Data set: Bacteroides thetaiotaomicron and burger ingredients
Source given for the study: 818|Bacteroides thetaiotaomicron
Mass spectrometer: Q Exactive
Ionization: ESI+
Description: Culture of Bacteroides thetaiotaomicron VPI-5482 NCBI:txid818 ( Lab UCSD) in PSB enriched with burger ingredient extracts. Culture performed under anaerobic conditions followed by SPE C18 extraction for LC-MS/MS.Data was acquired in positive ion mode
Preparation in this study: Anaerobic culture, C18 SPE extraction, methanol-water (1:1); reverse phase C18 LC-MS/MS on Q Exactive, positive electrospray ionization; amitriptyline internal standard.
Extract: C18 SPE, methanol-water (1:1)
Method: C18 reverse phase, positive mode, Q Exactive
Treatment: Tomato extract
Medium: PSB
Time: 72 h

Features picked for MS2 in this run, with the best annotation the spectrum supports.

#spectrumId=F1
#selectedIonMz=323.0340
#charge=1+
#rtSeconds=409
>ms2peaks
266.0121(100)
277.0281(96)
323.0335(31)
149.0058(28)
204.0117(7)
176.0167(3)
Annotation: C13H11N2O6S+; most likely C13H10N2O6S as [M+H]+. No structure assigned. Class: Carboxylic acids and derivatives. (p = 1.00).
Peak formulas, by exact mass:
  149.0058: C8H5OS+
  204.0117: C10H6NO2S+
  266.0121: C11H8NO5S+ loss of C2H3NO
  277.0281: C12H9N2O4S+ loss of CH2O2
  323.0335: C13H11N2O6S+ (precursor)

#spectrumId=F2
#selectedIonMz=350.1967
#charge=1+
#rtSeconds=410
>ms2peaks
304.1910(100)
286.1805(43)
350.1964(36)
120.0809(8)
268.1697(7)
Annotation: C19H28NO5+; most likely C19H27NO5 as [M+H]+. No structure assigned. Class: Carboxylic acids and derivatives. (p = 0.92).
Peak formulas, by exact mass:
  120.0809: C8H10N+
  268.1697: C18H22NO+ loss of CH6O4
  286.1805: C18H24NO2+ loss of CH2O2 + H2O
  304.1910: C18H26NO3+ loss of CH2O2
  350.1964: C19H28NO5+ (precursor)

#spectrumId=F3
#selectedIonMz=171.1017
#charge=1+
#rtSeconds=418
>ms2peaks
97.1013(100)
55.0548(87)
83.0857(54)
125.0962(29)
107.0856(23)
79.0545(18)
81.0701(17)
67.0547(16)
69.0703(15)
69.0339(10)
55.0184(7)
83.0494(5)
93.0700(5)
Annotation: Composition C9H15O3+; not identified further. Class: Lactones. (p = 1.00).
Peak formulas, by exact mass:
  55.0184: C3H3O+
  55.0548: C4H7+
  67.0547: C5H7+
  69.0339: C4H5O+
  69.0703: C5H9+
  79.0545: C6H7+ loss of C3H8O3
  81.0701: C6H9+ loss of C3H6O3
  83.0494: C5H7O+ loss of C4H8O2
  83.0857: C6H11+ loss of C3H4O3
  93.0700: C7H9+ loss of C2H6O3
  97.1013: C7H13+ loss of C2H2O3
  107.0856: C8H11+ loss of CH2O2 + H2O
  125.0962: C8H13O+ loss of CH2O2

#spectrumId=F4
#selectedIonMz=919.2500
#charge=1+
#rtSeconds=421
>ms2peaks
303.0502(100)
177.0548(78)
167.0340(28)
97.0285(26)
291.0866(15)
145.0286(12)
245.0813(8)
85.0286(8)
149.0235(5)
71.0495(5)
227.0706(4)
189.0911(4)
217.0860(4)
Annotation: Composition C42H47O23+; not identified further. Class: Flavonoids. (p = 1.00).
Peak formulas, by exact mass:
  71.0495: C4H7O+
  85.0286: C4H5O2+
  97.0285: C5H5O2+
  145.0286: C9H5O2+
  149.0235: C8H5O3+
  167.0340: C8H7O4+
  177.0548: C10H9O3+
  227.0706: C14H11O3+
  245.0813: C14H13O4+
  291.0866: C15H15O6+
  303.0502: C15H11O7+

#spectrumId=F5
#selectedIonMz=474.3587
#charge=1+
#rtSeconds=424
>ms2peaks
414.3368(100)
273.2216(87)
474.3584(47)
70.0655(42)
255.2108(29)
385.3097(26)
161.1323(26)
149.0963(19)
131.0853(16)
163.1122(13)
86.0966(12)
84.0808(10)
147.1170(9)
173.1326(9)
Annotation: Ion formula probably C29H48NO4+. Class: Steroids and steroid derivatives. (p = 0.80).
Peak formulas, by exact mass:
  70.0655: C4H8N+
  84.0808: C5H10N+
  86.0966: C5H12N+
  131.0853: C10H11+
  147.1170: C11H15+
  149.0963: C10H13O+
  161.1323: C12H17+
  163.1122: C11H15O+
  173.1326: C13H17+
  255.2108: C19H27+
  273.2216: C19H29O+
  385.3097: C26H41O2+ loss of C3H7NO2
  414.3368: C27H44NO2+ loss of C2H4O2
  474.3584: C29H48NO4+ (precursor)

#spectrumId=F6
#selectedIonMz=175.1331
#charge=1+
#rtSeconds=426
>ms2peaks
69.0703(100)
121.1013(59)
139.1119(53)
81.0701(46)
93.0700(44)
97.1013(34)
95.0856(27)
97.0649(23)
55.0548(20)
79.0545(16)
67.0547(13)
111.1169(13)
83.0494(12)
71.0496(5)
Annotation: C9H19O3+; most likely C9H18O3 as [M+H]+. No structure assigned. (p = 0.98).
Possible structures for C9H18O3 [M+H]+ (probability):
  9-Hydroxynonanoic acid, O=C(O)CCCCCCCCO 0.11
  Nonanoic acid, 3-hydroxy-, (S)-, CCCCCCC(O)CC(=O)O 0.04
  something else 0.85
Peak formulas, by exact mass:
  55.0548: C4H7+
  67.0547: C5H7+
  69.0703: C5H9+
  71.0496: C4H7O+
  79.0545: C6H7+ loss of C3H12O3
  81.0701: C6H9+ loss of C3H10O3
  83.0494: C5H7O+ loss of C4H12O2
  93.0700: C7H9+ loss of C2H10O3
  95.0856: C7H11+ loss of C2H8O3
  97.0649: C6H9O+ loss of C3H10O2
  97.1013: C7H13+ loss of C2H6O3
  111.1169: C8H15+ loss of CH2O2 + H2O
  121.1013: C9H13+ loss of 3 H2O
  139.1119: C9H15O+ loss of 2 H2O

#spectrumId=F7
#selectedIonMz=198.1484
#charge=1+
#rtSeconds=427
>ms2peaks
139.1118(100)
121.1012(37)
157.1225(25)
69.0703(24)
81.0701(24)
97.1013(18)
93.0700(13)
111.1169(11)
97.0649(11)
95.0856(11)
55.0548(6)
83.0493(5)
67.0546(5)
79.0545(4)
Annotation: Composition C11H20NO2+; not identified further. (p = 0.91).
Peak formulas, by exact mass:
  55.0548: C4H7+
  67.0546: C5H7+
  69.0703: C5H9+
  79.0545: C6H7+
  81.0701: C6H9+
  83.0493: C5H7O+
  93.0700: C7H9+
  95.0856: C7H11+
  97.0649: C6H9O+
  97.1013: C7H13+
  111.1169: C8H15+ loss of C3H5NO2
  121.1012: C9H13+ loss of C2H7NO2
  139.1118: C9H15O+ loss of C2H5NO
  157.1225: C9H17O2+ loss of C2H3N

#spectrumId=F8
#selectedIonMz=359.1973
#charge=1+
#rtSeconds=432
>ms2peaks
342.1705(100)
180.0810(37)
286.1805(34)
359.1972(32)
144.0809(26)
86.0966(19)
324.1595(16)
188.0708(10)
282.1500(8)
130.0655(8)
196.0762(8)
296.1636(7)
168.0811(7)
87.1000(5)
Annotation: C20H27N2O4+; most likely C20H26N2O4 as [M+H]+. No structure assigned. (p = 0.85).
Possible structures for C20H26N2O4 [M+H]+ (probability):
  O=C(O)CCCCCCCC1NC(C(=O)O)Cc2c1[nH]c1ccccc21 (in silico) 0.17
  something else 0.83
Peak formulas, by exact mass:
  86.0966: C5H12N+
  130.0655: C9H8N+
  144.0809: C10H10N+
  168.0811: C12H10N+
  180.0810: C13H10N+
  188.0708: C11H10NO2+
  196.0762: C13H10NO+
  282.1500: C18H20NO2+ loss of C2H7NO2
  286.1805: C18H24NO2+ loss of C2H3NO2
  296.1636: C19H22NO2+ loss of CH5NO2
  324.1595: C20H22NO3+ loss of H2O + NH3
  342.1705: C20H24NO4+ loss of NH3
  359.1972: C20H27N2O4+ (precursor)

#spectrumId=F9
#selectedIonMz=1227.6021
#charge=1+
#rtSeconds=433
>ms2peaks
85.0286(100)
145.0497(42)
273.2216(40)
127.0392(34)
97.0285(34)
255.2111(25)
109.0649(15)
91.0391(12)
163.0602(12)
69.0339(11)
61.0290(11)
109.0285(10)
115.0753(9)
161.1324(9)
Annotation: Composition C57H95O28+; not identified further. Class: Steroids and steroid derivatives. (p = 0.97).
Peak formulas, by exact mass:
  61.0290: C2H5O2+
  69.0339: C4H5O+
  85.0286: C4H5O2+
  91.0391: C3H7O3+
  97.0285: C5H5O2+
  109.0285: C6H5O2+
  109.0649: C7H9O+
  115.0753: C6H11O2+
  127.0392: C6H7O3+
  145.0497: C6H9O4+
  161.1324: C12H17+
  163.0602: C6H11O5+
  255.2111: C19H27+
  273.2216: C19H29O+

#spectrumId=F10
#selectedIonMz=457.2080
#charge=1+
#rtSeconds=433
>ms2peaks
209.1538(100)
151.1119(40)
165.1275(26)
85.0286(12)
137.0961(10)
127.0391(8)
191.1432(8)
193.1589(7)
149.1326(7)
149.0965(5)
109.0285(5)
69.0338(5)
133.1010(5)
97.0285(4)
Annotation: Composition C22H33O10+; not identified further. Class: Fatty Acyls. (p = 0.99).
Peak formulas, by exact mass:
  69.0338: C4H5O+
  85.0286: C4H5O2+
  97.0285: C5H5O2+
  109.0285: C6H5O2+
  127.0391: C6H7O3+
  133.1010: C10H13+
  137.0961: C9H13O+
  149.0965: C10H13O+
  149.1326: C11H17+
  151.1119: C10H15O+
  165.1275: C11H17O+
  191.1432: C13H19O+
  193.1589: C13H21O+
  209.1538: C13H21O2+

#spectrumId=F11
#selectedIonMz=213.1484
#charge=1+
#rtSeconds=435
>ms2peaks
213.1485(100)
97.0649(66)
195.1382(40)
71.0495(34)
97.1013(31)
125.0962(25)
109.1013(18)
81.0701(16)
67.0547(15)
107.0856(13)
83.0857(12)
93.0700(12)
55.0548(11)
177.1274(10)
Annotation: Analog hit: 12-Hydroxy lauric acid | O=C(O)CCCCCCCCCCCO | [M+H-H2O]+ | delta +13.9793 | +O -H2. That gives C12H21O3+. The formula is firmer than the structure.
Peak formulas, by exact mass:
  55.0548: C4H7+
  67.0547: C5H7+
  71.0495: C4H7O+
  81.0701: C6H9+
  83.0857: C6H11+
  93.0700: C7H9+
  97.0649: C6H9O+
  97.1013: C7H13+
  107.0856: C8H11+
  109.1013: C8H13+
  125.0962: C8H13O+ loss of C4H8O2
  177.1274: C12H17O+ loss of 2 H2O
  195.1382: C12H19O2+ loss of H2O
  213.1485: C12H21O3+ (precursor)

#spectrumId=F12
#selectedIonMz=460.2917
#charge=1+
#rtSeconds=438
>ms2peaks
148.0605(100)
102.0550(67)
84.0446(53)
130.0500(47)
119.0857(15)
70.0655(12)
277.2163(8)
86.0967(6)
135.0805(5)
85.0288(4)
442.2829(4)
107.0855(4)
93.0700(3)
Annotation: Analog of 3-hydroxyhexadecanoyl glutamic acid (CCCCCCCCCCCCCC(O)CC(=O)NC(CCC(=O)O)C(=O)O); mass difference +58.0055, +C2H2O2. Formula C23H41NO8, [M+H]+. The formula is firmer than the structure.
Peak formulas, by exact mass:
  84.0446: C4H6NO+
  85.0288: C4H5O2+
  93.0700: C7H9+
  102.0550: C4H8NO2+
  107.0855: C8H11+
  130.0500: C5H8NO3+
  148.0605: C5H10NO4+
  277.2163: C18H29O2+

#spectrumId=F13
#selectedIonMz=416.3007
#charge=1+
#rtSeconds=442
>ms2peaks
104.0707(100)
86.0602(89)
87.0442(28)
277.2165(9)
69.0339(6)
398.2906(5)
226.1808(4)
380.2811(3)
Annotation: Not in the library, but it fragments like 3-hydroxyhexadecanoyl GABA (CCCCCCCCCCCCCC(O)CC(=O)NCCCC(=O)O) offset by +58.0055 = +C2H2O2. Formula C22H41NO6, [M+H]+. Treat the relationship as a lead only.
Peak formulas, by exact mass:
  69.0339: C4H5O+
  86.0602: C4H8NO+
  87.0442: C4H7O2+
  104.0707: C4H10NO2+
  380.2811: C22H38NO4+ loss of 2 H2O
  398.2906: C22H40NO5+ loss of H2O

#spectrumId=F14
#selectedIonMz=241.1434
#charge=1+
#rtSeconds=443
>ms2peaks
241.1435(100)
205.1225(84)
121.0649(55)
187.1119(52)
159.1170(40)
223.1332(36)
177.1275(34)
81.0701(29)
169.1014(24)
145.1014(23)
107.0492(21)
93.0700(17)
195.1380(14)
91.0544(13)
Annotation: Composition C13H21O4+; not identified further. (p = 1.00).
Peak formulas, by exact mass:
  81.0701: C6H9+
  91.0544: C7H7+
  93.0700: C7H9+
  107.0492: C7H7O+
  121.0649: C8H9O+
  145.1014: C11H13+ loss of C2H8O4
  159.1170: C12H15+ loss of CH6O4
  169.1014: C13H13+ loss of H8O4
  177.1275: C12H17O+ loss of CH2O2 + H2O
  187.1119: C13H15O+ loss of 3 H2O
  195.1380: C12H19O2+ loss of CH2O2
  205.1225: C13H17O2+ loss of 2 H2O
  223.1332: C13H19O3+ loss of H2O
  241.1435: C13H21O4+ (precursor)

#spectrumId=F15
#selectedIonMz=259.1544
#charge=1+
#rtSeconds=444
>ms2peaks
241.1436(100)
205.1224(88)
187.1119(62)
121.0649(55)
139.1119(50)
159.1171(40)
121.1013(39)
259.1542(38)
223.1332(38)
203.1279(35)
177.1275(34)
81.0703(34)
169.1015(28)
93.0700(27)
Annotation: C13H23O5+; most likely C13H22O5 as [M+H]+. No structure assigned. (p = 0.97).
Possible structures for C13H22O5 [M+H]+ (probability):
  O=C(O)CCCCCCCCC(=O)CCC(=O)O (in silico) 0.12
  7-oxotridecanedioic acid, O=C(O)CCCCCC(=O)CCCCCC(=O)O 0.04
  something else 0.84
Peak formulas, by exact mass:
  81.0703: C6H9+
  93.0700: C7H9+
  121.0649: C8H9O+
  121.1013: C9H13+
  139.1119: C9H15O+
  159.1171: C12H15+
  169.1015: C13H13+ loss of H10O5
  177.1275: C12H17O+ loss of CH6O4
  187.1119: C13H15O+ loss of H8O4
  203.1279: C10H19O4+ loss of C3H4O
  205.1224: C13H17O2+ loss of 3 H2O
  223.1332: C13H19O3+ loss of 2 H2O
  241.1436: C13H21O4+ loss of H2O
  259.1542: C13H23O5+ (precursor)

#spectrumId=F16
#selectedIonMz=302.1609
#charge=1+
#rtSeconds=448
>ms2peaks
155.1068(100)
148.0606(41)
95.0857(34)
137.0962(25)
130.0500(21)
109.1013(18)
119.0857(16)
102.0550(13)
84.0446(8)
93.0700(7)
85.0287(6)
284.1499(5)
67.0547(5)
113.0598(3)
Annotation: C14H24NO6+; most likely C14H23NO6 as [M+H]+. No structure assigned. Class: Carboxylic acids and derivatives. (p = 0.92).
Peak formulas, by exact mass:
  67.0547: C5H7+
  84.0446: C4H6NO+
  85.0287: C4H5O2+
  93.0700: C7H9+
  95.0857: C7H11+
  102.0550: C4H8NO2+
  109.1013: C8H13+
  119.0857: C9H11+
  130.0500: C5H8NO3+
  137.0962: C9H13O+
  148.0606: C5H10NO4+
  155.1068: C9H15O2+
  284.1499: C14H22NO5+ loss of H2O

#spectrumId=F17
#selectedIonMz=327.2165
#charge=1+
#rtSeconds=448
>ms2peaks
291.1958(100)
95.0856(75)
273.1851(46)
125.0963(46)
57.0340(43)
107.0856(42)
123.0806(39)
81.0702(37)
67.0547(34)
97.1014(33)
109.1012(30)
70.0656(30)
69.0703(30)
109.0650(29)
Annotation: Level 4: C18H31O5+.
Peak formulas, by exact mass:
  57.0340: C3H5O+
  67.0547: C5H7+
  69.0703: C5H9+
  81.0702: C6H9+
  95.0856: C7H11+
  97.1014: C7H13+
  107.0856: C8H11+
  109.0650: C7H9O+
  109.1012: C8H13+
  123.0806: C8H11O+
  125.0963: C8H13O+
  273.1851: C18H25O2+ loss of 3 H2O
  291.1958: C18H27O3+ loss of 2 H2O

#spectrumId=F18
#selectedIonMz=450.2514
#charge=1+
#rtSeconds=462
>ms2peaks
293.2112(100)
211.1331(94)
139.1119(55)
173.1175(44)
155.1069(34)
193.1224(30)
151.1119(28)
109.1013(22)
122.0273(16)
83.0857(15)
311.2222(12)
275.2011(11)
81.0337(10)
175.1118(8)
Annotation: C21H40NO7S+; most likely C21H39NO7S as [M+H]+. No structure assigned. (p = 0.97).
Peak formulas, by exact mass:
  81.0337: C5H5O+
  83.0857: C6H11+
  109.1013: C8H13+
  122.0273: C3H8NO2S+
  139.1119: C9H15O+
  151.1119: C10H15O+
  155.1069: C9H15O2+
  173.1175: C9H17O3+
  175.1118: C12H15O+
  193.1224: C12H17O2+
  211.1331: C12H19O3+
  275.2011: C18H27O2+
  293.2112: C18H29O3+
  311.2222: C18H31O4+

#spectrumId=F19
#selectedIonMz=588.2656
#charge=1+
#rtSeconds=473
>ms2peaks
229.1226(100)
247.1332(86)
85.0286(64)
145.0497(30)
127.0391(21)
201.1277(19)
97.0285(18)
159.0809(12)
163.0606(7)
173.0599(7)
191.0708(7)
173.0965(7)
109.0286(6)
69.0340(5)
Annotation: C27H42NO13+; most likely C27H38O13 as [M+NH4]+. No structure assigned. (p = 0.99).
Peak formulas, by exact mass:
  69.0340: C4H5O+
  85.0286: C4H5O2+
  97.0285: C5H5O2+
  109.0286: C6H5O2+
  127.0391: C6H7O3+
  145.0497: C6H9O4+
  159.0809: C11H11O+
  163.0606: C6H11O5+
  173.0599: C11H9O2+
  173.0965: C12H13O+
  191.0708: C11H11O3+
  201.1277: C14H17O+
  229.1226: C15H17O2+
  247.1332: C15H19O3+

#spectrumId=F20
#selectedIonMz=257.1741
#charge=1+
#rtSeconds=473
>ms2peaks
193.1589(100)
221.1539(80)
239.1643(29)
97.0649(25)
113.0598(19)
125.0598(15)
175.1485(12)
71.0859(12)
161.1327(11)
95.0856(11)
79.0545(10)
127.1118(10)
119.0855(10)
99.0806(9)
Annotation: Composition C14H25O4+; not identified further. (p = 1.00).
Peak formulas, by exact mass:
  71.0859: C5H11+
  79.0545: C6H7+
  95.0856: C7H11+
  97.0649: C6H9O+
  99.0806: C6H11O+
  113.0598: C6H9O2+
  119.0855: C9H11+
  125.0598: C7H9O2+
  127.1118: C8H15O+
  161.1327: C12H17+ loss of C2H8O4
  175.1485: C13H19+ loss of CH6O4
  193.1589: C13H21O+ loss of CH2O2 + H2O
  221.1539: C14H21O2+ loss of 2 H2O
  239.1643: C14H23O3+ loss of H2O

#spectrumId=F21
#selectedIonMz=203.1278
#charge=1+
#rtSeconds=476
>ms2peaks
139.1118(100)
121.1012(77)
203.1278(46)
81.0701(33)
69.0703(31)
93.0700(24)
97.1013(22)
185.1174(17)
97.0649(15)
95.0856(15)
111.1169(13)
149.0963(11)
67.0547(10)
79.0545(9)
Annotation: Neutral formula C10H18O4 ([M+H]+); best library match Sebacic acid, SMILES O=C(O)CCCCCCCCC(=O)O. Lipid shorthand: FA 10:1;O2. No standard was run, so an isomer is possible. (Fatty Acyls).
Peak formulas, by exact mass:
  67.0547: C5H7+
  69.0703: C5H9+
  79.0545: C6H7+
  81.0701: C6H9+
  93.0700: C7H9+
  95.0856: C7H11+
  97.0649: C6H9O+
  97.1013: C7H13+
  111.1169: C8H15+ loss of C2H4O4
  121.1012: C9H13+ loss of CH6O4
  139.1118: C9H15O+ loss of CH2O2 + H2O
  149.0963: C10H13O+ loss of 3 H2O
  203.1278: C10H19O4+ (precursor)

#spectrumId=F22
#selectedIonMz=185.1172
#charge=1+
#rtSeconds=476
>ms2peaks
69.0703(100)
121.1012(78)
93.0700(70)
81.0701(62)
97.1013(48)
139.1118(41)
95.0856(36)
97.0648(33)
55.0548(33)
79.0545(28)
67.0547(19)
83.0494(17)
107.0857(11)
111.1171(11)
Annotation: Composition C10H17O3+; not identified further. (p = 1.00) Possibly an in-source product of F21.
Peak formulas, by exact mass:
  55.0548: C4H7+
  67.0547: C5H7+
  69.0703: C5H9+
  79.0545: C6H7+
  81.0701: C6H9+
  83.0494: C5H7O+
  93.0700: C7H9+ loss of C3H8O3
  95.0856: C7H11+ loss of C3H6O3
  97.0648: C6H9O+ loss of C4H8O2
  97.1013: C7H13+ loss of C3H4O3
  107.0857: C8H11+ loss of C2H6O3
  111.1171: C8H15+ loss of C2H2O3
  121.1012: C9H13+ loss of CH2O2 + H2O
  139.1118: C9H15O+ loss of CH2O2

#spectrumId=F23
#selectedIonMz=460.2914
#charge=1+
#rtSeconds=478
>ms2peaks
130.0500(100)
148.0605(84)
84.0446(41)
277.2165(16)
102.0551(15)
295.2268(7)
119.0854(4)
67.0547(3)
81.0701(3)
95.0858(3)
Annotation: C23H42NO8+; most likely C23H41NO8 as [M+H]+. No structure assigned. Class: Carboxylic acids and derivatives. (p = 0.95).
Peak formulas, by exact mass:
  84.0446: C4H6NO+
  102.0551: C4H8NO2+
  130.0500: C5H8NO3+
  148.0605: C5H10NO4+
  277.2165: C18H29O2+
  295.2268: C18H31O3+

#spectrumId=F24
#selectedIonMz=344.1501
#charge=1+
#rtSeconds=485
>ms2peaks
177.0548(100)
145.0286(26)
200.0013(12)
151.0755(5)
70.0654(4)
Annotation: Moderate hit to n-feruloyl-3-methoxytyramine, C(Cc1ccc(O)c(OC)c1)N=C(O)C=Cc1ccc(O)c(OC)c1; C19H21NO5 as [M+H]+. The formula is firmer than the structure. The spectrum does not separate it from Feruloyl O-methyldopamine (COc1ccc(CCNC(=O)C=Cc2ccc(O)c(OC)c2)cc1O). Belongs to Phenylpropanoids and polyketides > Cinnamic acids and derivatives.
Peak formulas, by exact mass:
  145.0286: C9H5O2+
  151.0755: C9H11O2+
  177.0548: C10H9O3+

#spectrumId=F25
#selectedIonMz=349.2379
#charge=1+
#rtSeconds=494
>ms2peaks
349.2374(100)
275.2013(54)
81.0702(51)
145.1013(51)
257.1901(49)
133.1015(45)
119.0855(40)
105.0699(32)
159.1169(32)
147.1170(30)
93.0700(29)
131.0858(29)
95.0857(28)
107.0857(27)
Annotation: Composition C21H33O4+; not identified further. (p = 1.00).
Peak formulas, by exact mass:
  81.0702: C6H9+
  93.0700: C7H9+
  95.0857: C7H11+
  105.0699: C8H9+
  107.0857: C8H11+
  119.0855: C9H11+
  131.0858: C10H11+
  133.1015: C10H13+
  145.1013: C11H13+
  147.1170: C11H15+
  159.1169: C12H15+
  257.1901: C18H25O+ loss of C3H8O3
  275.2013: C18H27O2+ loss of C3H6O2
  349.2374: C21H33O4+ (precursor)

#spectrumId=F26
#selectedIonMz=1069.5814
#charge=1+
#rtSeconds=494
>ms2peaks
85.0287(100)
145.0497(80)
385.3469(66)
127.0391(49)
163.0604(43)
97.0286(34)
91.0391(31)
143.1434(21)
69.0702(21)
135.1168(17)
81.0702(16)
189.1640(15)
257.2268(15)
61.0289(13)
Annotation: C51H89O23+; most likely C51H88O23 as [M+H]+. No structure assigned. Class: Steroids and steroid derivatives. (p = 0.91).
Peak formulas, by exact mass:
  61.0289: C2H5O2+
  69.0702: C5H9+
  81.0702: C6H9+
  85.0287: C4H5O2+
  91.0391: C3H7O3+
  97.0286: C5H5O2+
  127.0391: C6H7O3+
  135.1168: C10H15+
  143.1434: C9H19O+
  145.0497: C6H9O4+
  163.0604: C6H11O5+
  189.1640: C14H21+
  257.2268: C19H29+
  385.3469: C27H45O+

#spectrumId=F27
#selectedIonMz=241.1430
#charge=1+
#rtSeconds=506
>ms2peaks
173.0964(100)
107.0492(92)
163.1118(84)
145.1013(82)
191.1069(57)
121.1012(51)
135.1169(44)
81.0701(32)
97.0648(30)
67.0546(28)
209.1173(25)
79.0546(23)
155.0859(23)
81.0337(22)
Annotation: C13H21O4+; most likely C13H20O4 as [M+H]+. No structure assigned. (p = 0.87).
Possible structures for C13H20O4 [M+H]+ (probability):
  methyl 7-(3-hydroxy-5-oxocyclopenten-1-yl)heptanoate, COC(=O)CCCCCCC1=CC(O)CC1=O 0.19
  methyl 7-(3-oxo-6-oxabicyclo[3.1.0]hexan-2-yl)heptanoate, COC(=O)CCCCCCC1C(=O)CC2OC21 0.03
  something else 0.78
Peak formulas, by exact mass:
  67.0546: C5H7+
  79.0546: C6H7+
  81.0337: C5H5O+
  81.0701: C6H9+
  97.0648: C6H9O+
  107.0492: C7H7O+
  121.1012: C9H13+
  135.1169: C10H15+
  145.1013: C11H13+ loss of C2H8O4
  155.0859: C12H11+ loss of CH10O4
  163.1118: C11H15O+ loss of C2H6O3
  173.0964: C12H13O+ loss of CH8O3
  191.1069: C12H15O2+ loss of CH6O2
  209.1173: C12H17O3+ loss of CH4O

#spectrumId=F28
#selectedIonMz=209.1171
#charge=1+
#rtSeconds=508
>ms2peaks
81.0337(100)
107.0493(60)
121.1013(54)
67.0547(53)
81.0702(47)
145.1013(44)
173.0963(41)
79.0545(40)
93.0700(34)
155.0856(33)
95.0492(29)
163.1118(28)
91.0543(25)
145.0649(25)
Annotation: Composition C12H17O3+; not identified further. (p = 1.00) Co-elutes with F27, which gives this ion as a fragment: possibly formed in the source.
Peak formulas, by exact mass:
  67.0547: C5H7+
  79.0545: C6H7+
  81.0337: C5H5O+
  81.0702: C6H9+
  91.0543: C7H7+
  93.0700: C7H9+
  95.0492: C6H7O+
  107.0493: C7H7O+
  121.1013: C9H13+ loss of C3H4O3
  145.0649: C10H9O+ loss of C2H8O2
  145.1013: C11H13+ loss of CH2O2 + H2O
  155.0856: C12H11+ loss of 3 H2O
  163.1118: C11H15O+ loss of CH2O2
  173.0963: C12H13O+ loss of 2 H2O

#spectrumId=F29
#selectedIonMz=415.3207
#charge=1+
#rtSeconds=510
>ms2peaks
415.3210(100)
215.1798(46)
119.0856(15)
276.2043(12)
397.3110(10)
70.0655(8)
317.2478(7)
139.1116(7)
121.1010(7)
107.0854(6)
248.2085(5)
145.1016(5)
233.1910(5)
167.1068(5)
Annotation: Level 4: C27H43O3+.
Peak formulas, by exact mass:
  107.0854: C8H11+
  119.0856: C9H11+
  121.1010: C9H13+
  139.1116: C9H15O+
  145.1016: C11H13+
  167.1068: C10H15O2+
  215.1798: C16H23+
  233.1910: C16H25O+
  317.2478: C21H33O2+ loss of C6H10O
  397.3110: C27H41O2+ loss of H2O
  415.3210: C27H43O3+ (precursor)

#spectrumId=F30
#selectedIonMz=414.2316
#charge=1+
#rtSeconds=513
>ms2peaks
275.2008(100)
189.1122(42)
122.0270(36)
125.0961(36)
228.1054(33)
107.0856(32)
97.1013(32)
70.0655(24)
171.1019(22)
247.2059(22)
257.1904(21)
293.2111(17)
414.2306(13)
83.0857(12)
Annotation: C21H36NO5S+; most likely C21H35NO5S as [M+H]+. No structure assigned. (p = 0.71).
Peak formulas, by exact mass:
  70.0655: C4H8N+
  83.0857: C6H11+
  97.1013: C7H13+
  107.0856: C8H11+
  122.0270: C3H8NO2S+
  125.0961: C8H13O+
  171.1019: C9H15O3+
  189.1122: C9H17O4+
  228.1054: C11H18NO2S+
  247.2059: C17H27O+
  257.1904: C18H25O+
  275.2008: C18H27O2+
  293.2111: C18H29O3+
  414.2306: C21H36NO5S+ (precursor)

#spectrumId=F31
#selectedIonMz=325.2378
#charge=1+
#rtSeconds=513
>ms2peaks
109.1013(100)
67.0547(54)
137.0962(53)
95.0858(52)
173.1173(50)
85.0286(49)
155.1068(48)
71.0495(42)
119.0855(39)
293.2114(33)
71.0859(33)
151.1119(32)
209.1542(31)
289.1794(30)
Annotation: The ion is best explained as C19H33O4+.
Peak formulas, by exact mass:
  67.0547: C5H7+
  71.0495: C4H7O+
  71.0859: C5H11+
  85.0286: C4H5O2+
  95.0858: C7H11+
  109.1013: C8H13+
  119.0855: C9H11+
  137.0962: C9H13O+
  151.1119: C10H15O+
  155.1068: C9H15O2+
  173.1173: C9H17O3+
  209.1542: C13H21O2+
  293.2114: C18H29O3+ loss of CH4O

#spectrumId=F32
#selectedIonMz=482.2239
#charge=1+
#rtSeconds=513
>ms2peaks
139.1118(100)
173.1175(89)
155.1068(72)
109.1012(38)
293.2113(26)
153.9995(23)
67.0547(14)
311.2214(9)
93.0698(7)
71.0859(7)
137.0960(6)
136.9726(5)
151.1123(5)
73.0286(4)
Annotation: Formula only (level 4): C20H32O12, [M+NH4]+.
Peak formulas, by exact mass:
  67.0547: C5H7+
  71.0859: C5H11+
  93.0698: C7H9+
  109.1012: C8H13+
  136.9726: C2HO7+
  137.0960: C9H13O+
  139.1118: C9H15O+
  151.1123: C10H15O+
  155.1068: C9H15O2+
  173.1175: C9H17O3+
  293.2113: C18H29O3+
  311.2214: C18H31O4+

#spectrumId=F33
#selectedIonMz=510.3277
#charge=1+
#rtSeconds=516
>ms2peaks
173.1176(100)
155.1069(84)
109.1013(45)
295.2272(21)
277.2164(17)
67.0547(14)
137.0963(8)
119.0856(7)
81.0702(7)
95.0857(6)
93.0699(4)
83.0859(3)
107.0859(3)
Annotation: C24H48NO10+; most likely C24H44O10 as [M+NH4]+. No structure assigned. (p = 0.96).
Peak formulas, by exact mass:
  67.0547: C5H7+
  81.0702: C6H9+
  95.0857: C7H11+
  109.1013: C8H13+
  119.0856: C9H11+
  137.0963: C9H13O+
  155.1069: C9H15O2+
  173.1176: C9H17O3+
  277.2164: C18H29O2+
